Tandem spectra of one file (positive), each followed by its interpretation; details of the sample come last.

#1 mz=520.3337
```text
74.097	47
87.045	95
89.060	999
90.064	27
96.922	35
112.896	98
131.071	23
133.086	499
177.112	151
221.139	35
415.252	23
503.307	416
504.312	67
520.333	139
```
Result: Tentative: undecaethylene glycol (C22H46O12, [M+NH4]+), O(CCO)CCOCCOCCOCCOCCOCCOCCOCCOCCOCCO, or a close isomer. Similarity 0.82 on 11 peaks. Eluted at 0.7 min.

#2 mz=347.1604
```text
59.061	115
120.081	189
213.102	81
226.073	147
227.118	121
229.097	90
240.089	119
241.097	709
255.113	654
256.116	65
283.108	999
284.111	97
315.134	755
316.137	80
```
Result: Fragment formulas: 315.134 C17H19N2O4+, 283.108 C16H15N2O3+. Likely formula C18H22N2O5 ([M+H]+, ion C18H23N2O5+). Eluted at 0.8 min.

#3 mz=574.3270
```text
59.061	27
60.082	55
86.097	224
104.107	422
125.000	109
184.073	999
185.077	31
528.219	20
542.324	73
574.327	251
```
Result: Fragment formulas: 104.107 C5H14NO+, 86.097 C5H12N+, 60.082 C3H10N+. Ion formula C26H54ClNO8P+; adduct and structure open. Likely class: Glycerophospholipids. Eluted at 1.0 min.
Chance of each structure for C26H54ClNO8P [M]+: CCCCCCCCC(O)C(Cl)CCCCCCCC(=O)OC(CO)CO[P+]([O-])(O)OCC[N+](C)(C)C, p=14%; other, p=86%

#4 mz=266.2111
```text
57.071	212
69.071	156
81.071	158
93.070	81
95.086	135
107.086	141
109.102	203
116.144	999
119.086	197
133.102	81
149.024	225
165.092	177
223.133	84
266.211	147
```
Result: Peaks explained: 109.102 C8H13+, 57.071 C4H9+. Ion formula C16H28NO2+; adduct and structure open. Eluted at 1.1 min.

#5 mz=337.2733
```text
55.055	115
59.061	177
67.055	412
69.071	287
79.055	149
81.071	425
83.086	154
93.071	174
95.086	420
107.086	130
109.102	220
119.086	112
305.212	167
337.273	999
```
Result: Assigned ions: 95.086 C7H11+, 81.071 C6H9+, 67.055 C5H7+. Ion formula C21H37O3+; adduct and structure open. Possibly formed in the source. Eluted at 1.3 min.

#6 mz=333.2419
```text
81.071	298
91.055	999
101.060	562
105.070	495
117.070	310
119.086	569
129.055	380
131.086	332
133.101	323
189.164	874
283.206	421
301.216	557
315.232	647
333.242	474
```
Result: Fragments: 189.164 C14H21+, 91.055 C7H7+. Ion formula C21H33O3+; adduct and structure open. Eluted at 1.3 min.

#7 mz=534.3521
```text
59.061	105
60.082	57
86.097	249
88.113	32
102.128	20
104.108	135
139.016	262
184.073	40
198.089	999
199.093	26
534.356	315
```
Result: Likely formula C27H53NO7P ([M]+, ion C27H53NO7P+). Eluted at 1.3 min.
Chance of each structure for C27H53NO7P [M]+: CCCCCC=CCC=CCCCCCCCC(=O)OCC(O)COP(=O)(OC)OCC[N+](C)(C)C (in silico), p=16%; CCCCCC=CCC=CCCCCCCCC(=O)OC(CO)COP(=O)(OC)OCC[N+](C)(C)C (in silico), p=4%; other, p=80%

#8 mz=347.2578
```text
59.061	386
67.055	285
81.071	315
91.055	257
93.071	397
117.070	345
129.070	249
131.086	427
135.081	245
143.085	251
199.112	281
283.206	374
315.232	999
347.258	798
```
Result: Fragments: 315.232 C21H31O2+, 283.206 C20H27O+, 131.086 C10H11+, 117.070 C9H9+, 93.071 C7H9+, 81.071 C6H9+. Ion formula C22H35O3+; adduct and structure open. Eluted at 1.3 min.

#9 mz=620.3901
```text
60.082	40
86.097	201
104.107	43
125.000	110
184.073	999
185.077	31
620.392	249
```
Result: Fragment formulas: 125.000 C2H6O4P+, 86.097 C5H12N+. Ion formula C31H59NO9P+; adduct and structure open. Eluted at 1.6 min.

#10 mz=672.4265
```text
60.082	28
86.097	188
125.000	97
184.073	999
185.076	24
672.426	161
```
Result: Fragments: 125.000 C2H6O4P+, 86.097 C5H12N+. Ion formula C35H63NO9P+; adduct and structure open. Eluted at 1.8 min.

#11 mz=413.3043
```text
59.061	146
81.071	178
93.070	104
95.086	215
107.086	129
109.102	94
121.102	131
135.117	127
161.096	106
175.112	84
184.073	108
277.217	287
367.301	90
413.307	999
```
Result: Fragments: 277.217 C18H29O2+, 135.117 C10H15+, 121.102 C9H13+, 107.086 C8H11+, 95.086 C7H11+, 81.071 C6H9+. Precursor ion composition C27H41O3+; no structure assigned. Eluted at 1.8 min.

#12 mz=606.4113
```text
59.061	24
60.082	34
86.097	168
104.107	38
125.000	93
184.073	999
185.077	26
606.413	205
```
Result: Assigned ions: 125.000 C2H6O4P+, 86.097 C5H12N+. Likely formula C31H60NO8P ([M+H]+, ion C31H61NO8P+). Likely class: Glycerophospholipids. Eluted at 1.9 min.

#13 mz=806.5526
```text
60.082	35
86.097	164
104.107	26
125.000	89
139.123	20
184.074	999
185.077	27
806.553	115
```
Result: Peaks explained: 125.000 C2H6O4P+, 86.097 C5H12N+. Ion formula C42H81NO11P+; adduct and structure open. Eluted at 2.2 min.

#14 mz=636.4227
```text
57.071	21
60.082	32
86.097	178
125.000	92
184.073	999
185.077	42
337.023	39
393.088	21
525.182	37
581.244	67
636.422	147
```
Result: Fragments: 125.000 C2H6O4P+, 86.097 C5H12N+. Ion formula C32H63NO9P+; adduct and structure open. Likely class: Glycerophospholipids. Eluted at 2.3 min.

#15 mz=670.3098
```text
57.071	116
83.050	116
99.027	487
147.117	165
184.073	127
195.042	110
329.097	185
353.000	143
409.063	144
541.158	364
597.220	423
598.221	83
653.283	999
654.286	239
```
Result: Assigned ions: 653.283 C28H46N4NaO10S+, 99.027 C5H7S+. Formula only (level 4): C28H49N5O10S, [M+Na]+. Eluted at 2.5 min.

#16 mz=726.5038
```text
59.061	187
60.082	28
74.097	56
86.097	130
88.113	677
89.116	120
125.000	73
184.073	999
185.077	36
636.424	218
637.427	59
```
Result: Main product ions: 125.000 C2H6O4P+, 88.113 C5H14N+, 86.097 C5H12N+. Lipid: PC 32:4 (C40H72NO8P, [M+H]+). Eluted at 2.6 min.

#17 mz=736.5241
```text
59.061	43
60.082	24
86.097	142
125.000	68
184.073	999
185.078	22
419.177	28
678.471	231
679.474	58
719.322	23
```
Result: Main product ions: 125.000 C2H6O4P+, 86.097 C5H12N+. ether phosphatidylcholine; PC O-34:6; C42H74NO7P; [M+H]+. Eluted at 2.7 min.

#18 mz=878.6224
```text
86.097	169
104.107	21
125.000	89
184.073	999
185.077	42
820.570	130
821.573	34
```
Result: Fragment formulas: 125.000 C2H6O4P+, 86.097 C5H12N+. Lipid PC 42:6;O (C50H88NO9P, [M+H]+); chains and positions are not fixed. Eluted at 2.8 min.

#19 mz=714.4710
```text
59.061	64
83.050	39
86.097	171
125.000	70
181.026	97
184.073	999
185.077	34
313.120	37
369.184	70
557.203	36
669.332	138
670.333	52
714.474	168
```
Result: Fragment formulas: 369.184 C19H30O5P+, 181.026 C5H10O5P+, 125.000 C2H6O4P+, 86.097 C5H12N+. Ion formula C38H69NO9P+; adduct and structure open. Eluted at 2.8 min.

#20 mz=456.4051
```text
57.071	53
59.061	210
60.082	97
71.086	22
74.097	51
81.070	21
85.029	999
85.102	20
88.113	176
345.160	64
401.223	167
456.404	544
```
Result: Fragment formulas: 88.113 C5H14N+, 85.029 C4H5O2+, 60.082 C3H10N+, 57.071 C4H9+. Level 3: CAR 20:0 | C27H53NO4 | [M+H]+. Branching and the place of the chain on the backbone are not determined. Eluted at 3.0 min.

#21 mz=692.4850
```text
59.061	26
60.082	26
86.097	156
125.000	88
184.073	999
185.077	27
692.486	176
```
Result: Peaks explained: 125.000 C2H6O4P+, 86.097 C5H12N+. Ion formula C36H71NO9P+; adduct and structure open. Eluted at 3.5 min.

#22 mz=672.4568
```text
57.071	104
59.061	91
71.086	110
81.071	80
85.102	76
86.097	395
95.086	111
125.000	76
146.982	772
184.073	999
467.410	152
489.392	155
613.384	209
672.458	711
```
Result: Main product ions: 146.982 C2H5NaO4P+, 86.097 C5H12N+. Ion formula C34H68NNaO8P+; adduct and structure open. Eluted at 4.4 min.

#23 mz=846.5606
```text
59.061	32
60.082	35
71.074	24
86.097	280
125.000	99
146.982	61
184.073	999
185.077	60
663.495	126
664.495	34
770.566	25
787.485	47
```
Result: Ion formula C46H82NNaO9P+; adduct and structure open. Another ion of the same compound would help confirm this. Eluted at 4.6 min.

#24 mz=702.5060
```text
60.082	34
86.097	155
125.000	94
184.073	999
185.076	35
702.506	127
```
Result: Main product ions: 125.000 C2H6O4P+, 86.097 C5H12N+. phosphatidylcholine; PC 30:2; C38H72NO8P; [M+H]+. Eluted at 4.8 min.

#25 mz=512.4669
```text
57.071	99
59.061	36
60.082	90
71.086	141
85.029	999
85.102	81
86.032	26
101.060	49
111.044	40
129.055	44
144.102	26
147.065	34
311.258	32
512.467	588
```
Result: Peaks explained: 101.060 C5H9O2+, 85.102 C6H13+, 85.029 C4H5O2+, 71.086 C5H11+, 60.082 C3H10N+, 57.071 C4H9+. Fragments are those of a acylcarnitine. Mass fits CAR 24:0, C31H61NO4, as [M+H]+. Eluted at 5.1 min.

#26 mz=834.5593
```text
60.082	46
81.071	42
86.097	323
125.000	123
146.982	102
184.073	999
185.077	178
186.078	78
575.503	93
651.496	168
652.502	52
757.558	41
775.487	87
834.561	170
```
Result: Ion formula C45H82NNaO9P+; adduct and structure open. Likely class: Glycerophospholipids. Another ion of the same compound would help confirm this. Eluted at 6.0 min.

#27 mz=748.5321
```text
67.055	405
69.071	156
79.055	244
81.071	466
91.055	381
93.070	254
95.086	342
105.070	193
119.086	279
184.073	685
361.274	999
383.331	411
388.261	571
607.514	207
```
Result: Fragment formulas: 388.261 C20H39NO4P+, 383.331 C27H43O+, 361.274 C23H37O3+, 91.055 C7H7+, 81.071 C6H9+, 67.055 C5H7+. Ion formula C43H75NO7P+; adduct and structure open. Eluted at 7.3 min.

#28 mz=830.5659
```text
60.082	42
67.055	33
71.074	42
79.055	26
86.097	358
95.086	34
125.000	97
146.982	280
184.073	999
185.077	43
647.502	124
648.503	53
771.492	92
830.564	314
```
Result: Fragments: 146.982 C2H5NaO4P+, 86.097 C5H12N+. Ion formula C46H82NNaO8P+; adduct and structure open. Eluted at 7.8 min.

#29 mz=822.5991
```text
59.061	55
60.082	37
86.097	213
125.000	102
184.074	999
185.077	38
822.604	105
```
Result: Ion formula C45H86NNaO8P+; adduct and structure open. Likely class: Glycerophospholipids. Another ion of the same compound would help confirm this. Eluted at 8.0 min.

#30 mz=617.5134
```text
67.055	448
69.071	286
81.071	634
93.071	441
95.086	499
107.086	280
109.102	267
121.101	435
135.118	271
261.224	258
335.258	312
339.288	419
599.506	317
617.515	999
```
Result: Main product ions: 599.506 C39H67O4+, 121.101 C9H13+, 95.086 C7H11+, 93.071 C7H9+, 81.071 C6H9+, 67.055 C5H7+. Best ion formula, uncertain: C39H69O5+. Eluted at 8.5 min.

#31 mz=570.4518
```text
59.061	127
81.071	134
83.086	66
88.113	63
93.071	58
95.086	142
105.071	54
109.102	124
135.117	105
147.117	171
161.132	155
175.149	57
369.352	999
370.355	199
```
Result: Fragment formulas: 369.352 C27H45+, 161.132 C12H17+, 147.117 C11H15+, 109.102 C8H13+, 95.086 C7H11+, 81.071 C6H9+. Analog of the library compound (CC(C)CCCC(C)C1CCC2C3CC=C4CC(NC(Cc5ccc(O)c(O)c5)C(=O)O)CCC4(C)C3CCC12C); mass difference +4.0313, +H4. Formula C36H59NO4, [M+H]+. Reads as four more hydrogens. The link is tentative. Eluted at 8.6 min.

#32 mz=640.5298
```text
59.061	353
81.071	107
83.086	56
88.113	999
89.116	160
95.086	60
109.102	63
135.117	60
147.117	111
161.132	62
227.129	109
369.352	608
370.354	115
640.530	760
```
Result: Fragments: 369.352 C27H45+, 227.129 C12H19O4+, 147.117 C11H15+. Ion formula C41H70NO4+; adduct and structure open. Eluted at 9.3 min.

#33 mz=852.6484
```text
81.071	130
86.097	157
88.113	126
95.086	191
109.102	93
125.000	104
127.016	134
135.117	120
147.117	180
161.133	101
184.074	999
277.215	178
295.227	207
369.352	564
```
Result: Main product ions: 369.352 C27H45+, 295.227 C18H31O3+, 95.086 C7H11+. Level 4: C49H91NO8P+. Eluted at 10.1 min.

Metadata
Source: Homo sapiens
Extract: chloroform/methanol (2:1)
Material: plasma
Title: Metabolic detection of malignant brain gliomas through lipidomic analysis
Tags: Malignant brain gliomas, Lipidomics
